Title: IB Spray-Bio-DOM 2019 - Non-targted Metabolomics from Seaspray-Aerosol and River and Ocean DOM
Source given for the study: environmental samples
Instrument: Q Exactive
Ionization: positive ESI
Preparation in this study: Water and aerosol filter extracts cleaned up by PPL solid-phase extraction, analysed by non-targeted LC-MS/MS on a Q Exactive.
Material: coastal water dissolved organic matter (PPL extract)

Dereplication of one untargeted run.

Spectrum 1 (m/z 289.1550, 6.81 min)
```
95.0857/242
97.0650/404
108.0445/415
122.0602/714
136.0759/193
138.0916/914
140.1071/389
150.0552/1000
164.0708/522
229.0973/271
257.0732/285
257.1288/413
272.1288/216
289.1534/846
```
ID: The ion is C16H21N2O3+. Estimated probability 0.99.
Peaks: 95.0857 C7H11+; 97.0650 C6H9O+; 108.0445 C6H6NO+; 122.0602 C7H8NO+; 136.0759 C8H10NO+; 138.0916 C8H12NO+; 140.1071 C8H14NO+; 150.0552 C8H8NO2+; 164.0708 C9H10NO2+; 229.0973 C13H13N2O2+ loss of C3H8O; 257.1288 C15H17N2O2+ loss of CH4O; 272.1288 C16H18NO3+ loss of NH3; 289.1534 C16H21N2O3+ (precursor)

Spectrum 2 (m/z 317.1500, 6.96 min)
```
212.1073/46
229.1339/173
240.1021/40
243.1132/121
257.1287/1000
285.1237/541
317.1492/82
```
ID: The ion is C17H21N2O4+. Estimated probability 0.99.
Peaks: 212.1073 C14H14NO+; 229.1339 C14H17N2O+ loss of C3H4O3; 240.1021 C15H14NO2+ loss of C2H7NO2; 243.1132 C14H15N2O2+ loss of C3H6O2; 257.1287 C15H17N2O2+ loss of C2H4O2; 285.1237 C16H17N2O3+ loss of CH4O; 317.1492 C17H21N2O4+ (precursor)

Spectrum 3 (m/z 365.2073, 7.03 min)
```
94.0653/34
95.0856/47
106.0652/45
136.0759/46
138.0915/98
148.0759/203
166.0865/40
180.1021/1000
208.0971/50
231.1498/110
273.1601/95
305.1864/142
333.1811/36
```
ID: Likely formula C19H28N2O5 ([M+H]+, ion C19H29N2O5+). Estimated probability 0.87.
Peaks: 95.0856 C7H11+; 106.0652 C7H8N+; 136.0759 C8H10NO+; 138.0915 C8H12NO+; 148.0759 C9H10NO+; 166.0865 C9H12NO2+; 180.1021 C10H14NO2+; 208.0971 C11H14NO3+; 231.1498 C14H19N2O+; 273.1601 C16H21N2O2+ loss of C3H8O3; 305.1864 C17H25N2O3+ loss of C2H4O2
